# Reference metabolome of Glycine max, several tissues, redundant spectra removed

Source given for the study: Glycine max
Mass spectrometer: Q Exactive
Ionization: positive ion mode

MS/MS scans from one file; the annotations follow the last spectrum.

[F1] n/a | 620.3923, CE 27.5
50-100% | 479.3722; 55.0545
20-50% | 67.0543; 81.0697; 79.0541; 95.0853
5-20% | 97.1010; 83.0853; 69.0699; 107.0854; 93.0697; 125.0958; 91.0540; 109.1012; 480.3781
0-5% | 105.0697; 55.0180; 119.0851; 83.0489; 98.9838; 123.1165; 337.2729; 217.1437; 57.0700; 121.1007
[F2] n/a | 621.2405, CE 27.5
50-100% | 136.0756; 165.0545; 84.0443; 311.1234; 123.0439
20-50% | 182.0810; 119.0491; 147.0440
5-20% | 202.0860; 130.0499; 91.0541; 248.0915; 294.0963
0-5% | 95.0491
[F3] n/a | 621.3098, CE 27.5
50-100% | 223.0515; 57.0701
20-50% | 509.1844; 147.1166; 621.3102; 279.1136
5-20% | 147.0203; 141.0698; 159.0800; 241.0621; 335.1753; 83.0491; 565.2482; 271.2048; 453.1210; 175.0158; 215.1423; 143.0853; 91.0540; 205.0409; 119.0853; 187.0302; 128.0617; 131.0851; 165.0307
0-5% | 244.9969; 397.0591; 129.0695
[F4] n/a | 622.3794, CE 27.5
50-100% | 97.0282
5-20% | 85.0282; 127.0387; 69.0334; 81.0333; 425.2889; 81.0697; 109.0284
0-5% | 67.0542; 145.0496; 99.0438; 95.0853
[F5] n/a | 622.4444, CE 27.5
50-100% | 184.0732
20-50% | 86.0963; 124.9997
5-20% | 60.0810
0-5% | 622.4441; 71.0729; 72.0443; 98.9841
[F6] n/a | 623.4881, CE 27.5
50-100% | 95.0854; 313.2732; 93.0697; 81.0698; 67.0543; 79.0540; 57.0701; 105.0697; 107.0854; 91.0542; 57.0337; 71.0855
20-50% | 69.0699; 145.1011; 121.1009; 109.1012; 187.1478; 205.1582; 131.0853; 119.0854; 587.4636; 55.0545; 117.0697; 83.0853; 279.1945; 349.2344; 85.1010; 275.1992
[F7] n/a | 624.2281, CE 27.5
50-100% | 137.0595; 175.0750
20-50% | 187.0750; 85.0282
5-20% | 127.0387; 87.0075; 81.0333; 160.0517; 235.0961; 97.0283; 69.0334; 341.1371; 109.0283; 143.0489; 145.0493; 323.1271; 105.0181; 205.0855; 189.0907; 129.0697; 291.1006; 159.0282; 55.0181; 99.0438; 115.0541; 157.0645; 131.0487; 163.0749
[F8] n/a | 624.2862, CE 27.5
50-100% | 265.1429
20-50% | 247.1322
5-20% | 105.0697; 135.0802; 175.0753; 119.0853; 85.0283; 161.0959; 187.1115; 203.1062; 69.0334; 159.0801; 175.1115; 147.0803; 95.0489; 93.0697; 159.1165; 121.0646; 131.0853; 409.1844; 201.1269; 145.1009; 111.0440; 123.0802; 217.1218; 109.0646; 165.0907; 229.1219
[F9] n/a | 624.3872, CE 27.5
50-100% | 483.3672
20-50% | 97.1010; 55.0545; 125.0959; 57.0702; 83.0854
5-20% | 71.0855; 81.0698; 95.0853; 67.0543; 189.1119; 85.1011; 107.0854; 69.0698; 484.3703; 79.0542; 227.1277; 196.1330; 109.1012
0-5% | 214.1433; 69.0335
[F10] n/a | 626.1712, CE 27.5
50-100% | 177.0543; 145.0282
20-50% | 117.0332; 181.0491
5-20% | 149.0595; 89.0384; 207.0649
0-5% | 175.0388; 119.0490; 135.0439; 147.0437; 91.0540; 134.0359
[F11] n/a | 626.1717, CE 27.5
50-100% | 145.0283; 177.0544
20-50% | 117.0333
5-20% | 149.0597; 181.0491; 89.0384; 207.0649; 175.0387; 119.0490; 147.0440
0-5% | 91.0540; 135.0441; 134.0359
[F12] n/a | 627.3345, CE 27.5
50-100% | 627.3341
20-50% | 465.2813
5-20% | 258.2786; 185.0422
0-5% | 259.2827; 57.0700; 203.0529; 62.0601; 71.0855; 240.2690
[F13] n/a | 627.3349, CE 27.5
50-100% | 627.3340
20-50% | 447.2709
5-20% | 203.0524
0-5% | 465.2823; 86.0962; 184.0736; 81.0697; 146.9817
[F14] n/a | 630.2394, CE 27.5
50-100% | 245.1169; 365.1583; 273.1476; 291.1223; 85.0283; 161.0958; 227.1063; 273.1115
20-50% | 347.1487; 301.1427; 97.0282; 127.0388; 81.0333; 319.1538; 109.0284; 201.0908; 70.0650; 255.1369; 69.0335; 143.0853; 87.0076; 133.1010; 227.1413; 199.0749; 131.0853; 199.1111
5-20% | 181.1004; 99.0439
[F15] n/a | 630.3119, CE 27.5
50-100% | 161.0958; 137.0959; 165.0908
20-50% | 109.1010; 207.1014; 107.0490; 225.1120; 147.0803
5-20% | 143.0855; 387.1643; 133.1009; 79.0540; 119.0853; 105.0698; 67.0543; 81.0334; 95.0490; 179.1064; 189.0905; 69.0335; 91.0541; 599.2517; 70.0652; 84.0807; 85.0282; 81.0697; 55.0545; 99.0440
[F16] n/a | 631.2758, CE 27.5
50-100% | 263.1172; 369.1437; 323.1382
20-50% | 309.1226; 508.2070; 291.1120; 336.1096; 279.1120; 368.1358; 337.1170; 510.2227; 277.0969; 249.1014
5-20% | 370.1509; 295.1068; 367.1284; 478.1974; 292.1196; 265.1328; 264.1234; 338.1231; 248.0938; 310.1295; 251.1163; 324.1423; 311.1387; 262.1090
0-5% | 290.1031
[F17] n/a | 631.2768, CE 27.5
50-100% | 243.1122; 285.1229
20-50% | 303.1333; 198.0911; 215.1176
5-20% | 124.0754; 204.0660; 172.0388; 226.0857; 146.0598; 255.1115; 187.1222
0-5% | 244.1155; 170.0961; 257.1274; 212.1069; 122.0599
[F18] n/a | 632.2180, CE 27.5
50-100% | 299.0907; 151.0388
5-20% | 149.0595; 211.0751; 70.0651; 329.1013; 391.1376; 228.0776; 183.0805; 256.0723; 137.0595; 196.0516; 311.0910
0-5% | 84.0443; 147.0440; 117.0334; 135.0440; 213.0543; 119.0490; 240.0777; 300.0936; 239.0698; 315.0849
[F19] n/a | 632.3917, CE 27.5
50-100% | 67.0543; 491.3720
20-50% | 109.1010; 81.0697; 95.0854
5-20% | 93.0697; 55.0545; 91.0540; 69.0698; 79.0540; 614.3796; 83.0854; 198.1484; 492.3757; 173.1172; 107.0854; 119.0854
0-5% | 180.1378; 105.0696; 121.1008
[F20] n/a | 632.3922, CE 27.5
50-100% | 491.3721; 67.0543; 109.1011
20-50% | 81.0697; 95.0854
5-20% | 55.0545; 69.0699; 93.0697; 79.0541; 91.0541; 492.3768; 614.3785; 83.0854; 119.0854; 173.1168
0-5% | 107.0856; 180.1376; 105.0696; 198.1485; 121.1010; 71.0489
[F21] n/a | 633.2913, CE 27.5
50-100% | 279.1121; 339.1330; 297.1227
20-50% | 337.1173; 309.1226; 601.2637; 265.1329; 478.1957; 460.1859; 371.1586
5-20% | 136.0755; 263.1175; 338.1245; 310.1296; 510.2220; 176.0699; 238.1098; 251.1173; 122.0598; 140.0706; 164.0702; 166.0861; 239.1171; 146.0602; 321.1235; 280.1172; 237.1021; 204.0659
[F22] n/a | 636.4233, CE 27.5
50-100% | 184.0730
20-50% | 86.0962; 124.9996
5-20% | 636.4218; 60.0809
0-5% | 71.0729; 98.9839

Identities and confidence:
F1 (620.3923): Composition C31H59NO9P+; not identified further. Class: Glycerophospholipids.
Peak assignments: m/z 479.3722 C29H51O5+ | m/z 125.0958 C8H13O+ | m/z 119.0851 C9H11+ | m/z 109.1012 C8H13+ | m/z 107.0854 C8H11+ | m/z 105.0697 C8H9+ | m/z 97.1010 C7H13+ | m/z 95.0853 C7H11+ | m/z 93.0697 C7H9+ | m/z 91.0540 C7H7+ | m/z 83.0853 C6H11+ | m/z 83.0489 C5H7O+ | m/z 81.0697 C6H9+ | m/z 79.0541 C6H7+ | m/z 69.0699 C5H9+ | m/z 67.0543 C5H7+ | m/z 55.0545 C4H7+ | m/z 55.0180 C3H3O+
F2 (621.2405): Composition C28H37N4O12+; not identified further. Class: Carboxylic acids and derivatives.
Peak assignments: m/z 311.1234 C14H19N2O6+ | m/z 294.0963 C14H16NO6+ | m/z 248.0915 C13H14NO4+ | m/z 202.0860 C12H12NO2+ | m/z 182.0810 C9H12NO3+ | m/z 165.0545 C9H9O3+ | m/z 147.0440 C9H7O2+ | m/z 136.0756 C8H10NO+ | m/z 130.0499 C5H8NO3+ | m/z 123.0439 C7H7O2+ | m/z 119.0491 C8H7O+ | m/z 95.0491 C6H7O+ | m/z 91.0541 C7H7+ | m/z 84.0443 C4H6NO+
F3 (621.3098): Level 3: related to the [M+H]+ ion of Bis (2,4-di-tert-butylphenyl) pentaerythritol diphosphite, CC(C)(C)c1ccc(OP2OCC3(CO2)COP(Oc2ccc(C(C)(C)C)cc2C(C)(C)C)OC3)c(C(C)(C)C)c1, with +O (+15.9949 Da). That gives C33H50O7P2 ([M+H]+). Suggests an extra oxygen (hydroxylated or oxidized form). The formula is firmer than the structure.
Peak assignments: m/z 621.3102 C33H51O7P2+ (precursor) | m/z 509.1844 C25H35O7P2+ | m/z 453.1210 C21H27O7P2+ | m/z 279.1136 C15H20O3P+ | m/z 271.2048 C19H27O+ | m/z 241.0621 C11H14O4P+ | m/z 223.0515 C11H12O3P+ | m/z 215.1423 C15H19O+ | m/z 175.0158 C6H8O4P+ | m/z 165.0307 C5H10O4P+ | m/z 159.0800 C11H11O+ | m/z 147.1166 C11H15+ | m/z 147.0203 C5H8O3P+ | m/z 143.0853 C11H11+ | m/z 141.0698 C11H9+ | m/z 131.0851 C10H11+ | m/z 129.0695 C10H9+ | m/z 119.0853 C9H11+ | m/z 91.0540 C7H7+ | m/z 83.0491 C5H7O+ | m/z 57.0701 C4H9+
F4 (622.3794): C30H56NO12+; most likely C30H52O12 as [M+NH4]+. No structure assigned.
Peak assignments: m/z 425.2889 C24H41O6+ | m/z 145.0496 C6H9O4+ | m/z 127.0387 C6H7O3+ | m/z 109.0284 C6H5O2+ | m/z 99.0438 C5H7O2+ | m/z 97.0282 C5H5O2+ | m/z 85.0282 C4H5O2+ | m/z 81.0697 C6H9+ | m/z 81.0333 C5H5O+ | m/z 69.0334 C4H5O+ | m/z 67.0542 C5H7+
F5 (622.4444): Lipid: PC 24:0 (C32H64NO8P, [M+H]+).
Peak assignments: m/z 622.4441 C32H65NO8P+ (precursor) | m/z 184.0732 C5H15NO4P+ | m/z 124.9997 C2H6O4P+ | m/z 86.0963 C5H12N+ | m/z 60.0810 C3H10N+
F6 (623.4881): C37H67O7+; most likely C37H66O7 as [M+H]+. No structure assigned.
Peak assignments: m/z 313.2732 C19H37O3+ | m/z 279.1945 C17H27O3+ | m/z 275.1992 C18H27O2+ | m/z 205.1582 C14H21O+ | m/z 187.1478 C14H19+ | m/z 145.1011 C11H13+ | m/z 131.0853 C10H11+ | m/z 121.1009 C9H13+ | m/z 119.0854 C9H11+ | m/z 117.0697 C9H9+ | m/z 109.1012 C8H13+ | m/z 107.0854 C8H11+ | m/z 105.0697 C8H9+ | m/z 95.0854 C7H11+ | m/z 93.0697 C7H9+ | m/z 91.0542 C7H7+ | m/z 85.1010 C6H13+ | m/z 83.0853 C6H11+ | m/z 81.0698 C6H9+ | m/z 79.0540 C6H7+ | m/z 71.0855 C5H11+ | m/z 69.0699 C5H9+ | m/z 67.0543 C5H7+ | m/z 57.0701 C4H9+ | m/z 57.0337 C3H5O+ | m/z 55.0545 C4H7+
F7 (624.2281): C29H38NO14+; most likely C29H34O14 as [M+NH4]+. No structure assigned. Class: Lignan glycosides.
Ranked candidates for C29H34O14 [M+NH4]+: COc1cc(C2OCC3C(c4ccc(OC5OC(COC(=O)CC(=O)O)C(O)C(O)C5O)c(OC)c4)OCC23)ccc1O (in silico), p=15% | none of these, p=85%
Peak assignments: m/z 341.1371 C20H21O5+ | m/z 323.1271 C20H19O4+ | m/z 291.1006 C19H15O3+ | m/z 235.0961 C13H15O4+ | m/z 205.0855 C12H13O3+ | m/z 189.0907 C12H13O2+ | m/z 187.0750 C12H11O2+ | m/z 175.0750 C11H11O2+ | m/z 163.0749 C10H11O2+ | m/z 160.0517 C10H8O2+• | m/z 159.0282 C6H7O5+ | m/z 157.0645 C11H9O+ | m/z 145.0493 C6H9O4+ | m/z 143.0489 C10H7O+ | m/z 137.0595 C8H9O2+ | m/z 131.0487 C9H7O+ | m/z 129.0697 C10H9+ | m/z 127.0387 C6H7O3+ | m/z 115.0541 C9H7+ | m/z 109.0283 C6H5O2+ | m/z 105.0181 C3H5O4+ | m/z 99.0438 C5H7O2+ | m/z 97.0283 C5H5O2+ | m/z 87.0075 C3H3O3+ | m/z 85.0282 C4H5O2+ | m/z 81.0333 C5H5O+ | m/z 69.0334 C4H5O+ | m/z 55.0181 C3H3O+
F8 (624.2862): C27H46NO15+; most likely C27H42O15 as [M+NH4]+. No structure assigned.
Peak assignments: m/z 265.1429 C15H21O4+ | m/z 247.1322 C15H19O3+ | m/z 229.1219 C15H17O2+ | m/z 217.1218 C14H17O2+ | m/z 203.1062 C13H15O2+ | m/z 201.1269 C14H17O+ | m/z 187.1115 C13H15O+ | m/z 175.1115 C12H15O+ | m/z 175.0753 C11H11O2+ | m/z 165.0907 C10H13O2+ | m/z 161.0959 C11H13O+ | m/z 159.1165 C12H15+ | m/z 159.0801 C11H11O+ | m/z 147.0803 C10H11O+ | m/z 145.1009 C11H13+ | m/z 135.0802 C9H11O+ | m/z 131.0853 C10H11+ | m/z 123.0802 C8H11O+ | m/z 121.0646 C8H9O+ | m/z 119.0853 C9H11+ | m/z 111.0440 C6H7O2+ | m/z 109.0646 C7H9O+ | m/z 105.0697 C8H9+ | m/z 95.0489 C6H7O+ | m/z 93.0697 C7H9+ | m/z 85.0283 C4H5O2+ | m/z 69.0334 C4H5O+
F9 (624.3872): Composition C30H59NO10P+; not identified further. Class: Glycerophospholipids.
Peak assignments: m/z 483.3672 C28H51O6+ | m/z 227.1277 C12H19O4+ | m/z 214.1433 C11H20NO3+ | m/z 196.1330 C11H18NO2+ | m/z 189.1119 C9H17O4+ | m/z 125.0959 C8H13O+ | m/z 109.1012 C8H13+ | m/z 107.0854 C8H11+ | m/z 97.1010 C7H13+ | m/z 95.0853 C7H11+ | m/z 85.1011 C6H13+ | m/z 83.0854 C6H11+ | m/z 81.0698 C6H9+ | m/z 79.0542 C6H7+ | m/z 71.0855 C5H11+ | m/z 69.0698 C5H9+ | m/z 67.0543 C5H7+ | m/z 57.0702 C4H9+ | m/z 55.0545 C4H7+
F10 (626.1712): C27H32NO16+; most likely C27H28O16 as [M+NH4]+. No structure assigned.
Peak assignments: m/z 207.0649 C11H11O4+ | m/z 181.0491 C9H9O4+ | m/z 177.0543 C10H9O3+ | m/z 175.0388 C10H7O3+ | m/z 149.0595 C9H9O2+ | m/z 145.0282 C9H5O2+ | m/z 119.0490 C8H7O+ | m/z 117.0332 C8H5O+ | m/z 89.0384 C7H5+
F11 (626.1717): C27H32NO16+; most likely C27H28O16 as [M+NH4]+. No structure assigned.
Peak assignments: m/z 207.0649 C11H11O4+ | m/z 181.0491 C9H9O4+ | m/z 177.0544 C10H9O3+ | m/z 175.0387 C10H7O3+ | m/z 149.0597 C9H9O2+ | m/z 147.0440 C9H7O2+ | m/z 145.0283 C9H5O2+ | m/z 135.0441 C8H7O2+ | m/z 119.0490 C8H7O+ | m/z 117.0333 C8H5O+ | m/z 91.0540 C7H7+ | m/z 89.0384 C7H5+
F12 (627.3345): C30H52NaO12+; most likely C30H52O12 as [M+Na]+. No structure assigned.
Ranked candidates for C30H52O12 [M+Na]+: CCCCCC=CCC=CCCCCCCCC(=O)OCC1OC(OC2(CO)OC(CO)C(O)C2O)C(O)C(O)C1O, p=10% | CCCCCC=CCC=CCCCCCCCC(=O)OCC1(OC2OC(CO)C(O)C(O)C2O)OC(CO)C(O)C1O, p=9% | none of these, p=81%
Peak assignments: m/z 627.3341 C30H52NaO12+ (precursor) | m/z 465.2813 C24H42NaO7+ | m/z 203.0529 C6H12NaO6+ | m/z 185.0422 C6H10NaO5+ | m/z 57.0700 C4H9+
F13 (627.3349): C30H52NaO12+; most likely C30H52O12 as [M+Na]+. No structure assigned.
Ranked candidates for C30H52O12 [M+Na]+: CCCCCC=CCC=CCCCCCCCC(=O)OCC1(OC2OC(CO)C(O)C(O)C2O)OC(CO)C(O)C1O, p=16% | CCCCCC=CCC=CCCCCCCCC(=O)OCC1OC(CO)(OC2OC(CO)C(O)C(O)C2O)C(O)C1O, p=5% | CCCCCC=CCC=CCCCCCCCC(=O)C1(O)C(O)C(CO)OC(OC2(CO)OC(CO)C(O)C2O)C1O, p=4% | CCCCCC=CCC=CCCCCCCCC(=O)OCC1OC(OC2(CO)OC(CO)C(O)C2O)C(O)C(O)C1O, p=4% | CCCCCC=CCC=CCCCCCCCC(=O)OC1C(O)C(CO)OC1(CO)OC1OC(CO)C(O)C(O)C1O, p=3% | none of these, p=68%
Peak assignments: m/z 627.3340 C30H52NaO12+ (precursor) | m/z 465.2823 C24H42NaO7+ | m/z 447.2709 C24H40NaO6+ | m/z 203.0524 C6H12NaO6+
F14 (630.2394): Composition C28H40NO15+; not identified further.
Peak assignments: m/z 365.1583 C19H25O7+ | m/z 347.1487 C19H23O6+ | m/z 319.1538 C18H23O5+ | m/z 301.1427 C18H21O4+ | m/z 291.1223 C16H19O5+ | m/z 273.1476 C17H21O3+ | m/z 273.1115 C16H17O4+ | m/z 255.1369 C17H19O2+ | m/z 245.1169 C15H17O3+ | m/z 227.1063 C15H15O2+ | m/z 201.0908 C13H13O2+ | m/z 199.1111 C14H15O+ | m/z 199.0749 C13H11O2+ | m/z 181.1004 C14H13+ | m/z 161.0958 C11H13O+ | m/z 143.0853 C11H11+ | m/z 133.1010 C10H13+ | m/z 131.0853 C10H11+ | m/z 127.0388 C6H7O3+ | m/z 109.0284 C6H5O2+ | m/z 99.0439 C5H7O2+ | m/z 97.0282 C5H5O2+ | m/z 87.0076 C3H3O3+ | m/z 85.0283 C4H5O2+ | m/z 81.0333 C5H5O+ | m/z 69.0335 C4H5O+
F15 (630.3119): C30H48NO13+; most likely C30H44O13 as [M+NH4]+. No structure assigned.
Peak assignments: m/z 387.1643 C18H27O9+ | m/z 225.1120 C12H17O4+ | m/z 207.1014 C12H15O3+ | m/z 189.0905 C12H13O2+ | m/z 179.1064 C11H15O2+ | m/z 165.0908 C10H13O2+ | m/z 161.0958 C11H13O+ | m/z 147.0803 C10H11O+ | m/z 143.0855 C11H11+ | m/z 137.0959 C9H13O+ | m/z 133.1009 C10H13+ | m/z 119.0853 C9H11+ | m/z 109.1010 C8H13+ | m/z 107.0490 C7H7O+ | m/z 105.0698 C8H9+ | m/z 99.0440 C5H7O2+ | m/z 95.0490 C6H7O+ | m/z 91.0541 C7H7+ | m/z 85.0282 C4H5O2+ | m/z 81.0697 C6H9+ | m/z 81.0334 C5H5O+ | m/z 79.0540 C6H7+ | m/z 69.0335 C4H5O+ | m/z 67.0543 C5H7+ | m/z 55.0545 C4H7+
F16 (631.2758): Unknown.
F17 (631.2768): No confident match or formula.
F18 (632.2180): Composition C27H38NO16+; not identified further.
Peak assignments: m/z 391.1376 C20H23O8+ | m/z 329.1013 C18H17O6+ | m/z 311.0910 C18H15O5+ | m/z 299.0907 C17H15O5+ | m/z 211.0751 C14H11O2+ | m/z 183.0805 C13H11O+ | m/z 151.0388 C8H7O3+ | m/z 149.0595 C9H9O2+ | m/z 147.0440 C9H7O2+ | m/z 137.0595 C8H9O2+
F19 (632.3917): Composition C32H59NO9P+; not identified further. Class: Glycerophospholipids.
Peak assignments: m/z 614.3796 C32H57NO8P+ | m/z 491.3720 C30H51O5+ | m/z 198.1484 C11H20NO2+ | m/z 180.1378 C11H18NO+ | m/z 173.1172 C9H17O3+ | m/z 119.0854 C9H11+ | m/z 109.1010 C8H13+ | m/z 107.0854 C8H11+ | m/z 95.0854 C7H11+ | m/z 93.0697 C7H9+ | m/z 91.0540 C7H7+ | m/z 83.0854 C6H11+ | m/z 81.0697 C6H9+ | m/z 79.0540 C6H7+ | m/z 69.0698 C5H9+ | m/z 67.0543 C5H7+ | m/z 55.0545 C4H7+
F20 (632.3922): Composition C32H59NO9P+; not identified further. Class: Glycerophospholipids.
Peak assignments: m/z 614.3785 C32H57NO8P+ | m/z 491.3721 C30H51O5+ | m/z 180.1376 C11H18NO+ | m/z 173.1168 C9H17O3+ | m/z 119.0854 C9H11+ | m/z 109.1011 C8H13+ | m/z 107.0856 C8H11+ | m/z 105.0696 C8H9+ | m/z 95.0854 C7H11+ | m/z 93.0697 C7H9+ | m/z 91.0541 C7H7+ | m/z 83.0854 C6H11+ | m/z 81.0697 C6H9+ | m/z 79.0541 C6H7+ | m/z 69.0699 C5H9+ | m/z 67.0543 C5H7+ | m/z 55.0545 C4H7+
F21 (633.2913): C34H41N4O8+; most likely C34H40N4O8 as [M+H]+. No structure assigned. Class: Tetrapyrroles and derivatives.
Ranked candidates for C34H40N4O8 [M+H]+: C=CC1=C(C)C(Cc2[nH]c(C3c4[nH]c(CC5NC(=O)C(C)=C5CCO)c(C)c4C(=O)C3C(=O)OC)c(CCC(=O)O)c2C)NC1=O, p=45% | COC(=O)C1C(=O)c2c([nH]c(Cc3[nH]c(C=O)c(C)c3CCO)c2C)C1c1[nH]c(CC2NC(=O)C(C)=C2C)c(C)c1CCC(=O)O (in silico), p=3% | none of these, p=52%
Peak assignments: m/z 601.2637 C33H37N4O7+ | m/z 510.2220 C27H32N3O7+ | m/z 478.1957 C26H28N3O6+ | m/z 460.1859 C26H26N3O5+ | m/z 371.1586 C20H23N2O5+ | m/z 339.1330 C19H19N2O4+ | m/z 338.1245 C19H18N2O4+• | m/z 337.1173 C19H17N2O4+ | m/z 321.1235 C19H17N2O3+ | m/z 310.1296 C18H18N2O3+• | m/z 309.1226 C18H17N2O3+ | m/z 297.1227 C17H17N2O3+ | m/z 279.1121 C17H15N2O2+ | m/z 265.1329 C17H17N2O+ | m/z 263.1175 C17H15N2O+ | m/z 251.1173 C16H15N2O+ | m/z 239.1171 C15H15N2O+ | m/z 238.1098 C15H14N2O+• | m/z 237.1021 C15H13N2O+ | m/z 204.0659 C11H10NO3+ | m/z 176.0699 C10H10NO2+ | m/z 166.0861 C9H12NO2+ | m/z 164.0702 C9H10NO2+ | m/z 146.0602 C9H8NO+ | m/z 140.0706 C7H10NO2+ | m/z 136.0755 C8H10NO+ | m/z 122.0598 C7H8NO+
F22 (636.4233): Composition C32H63NO9P+; not identified further. Class: Glycerophospholipids.
Peak assignments: m/z 636.4218 C32H63NO9P+ (precursor) | m/z 184.0730 C5H15NO4P+ | m/z 124.9996 C2H6O4P+ | m/z 86.0962 C5H12N+ | m/z 60.0809 C3H10N+
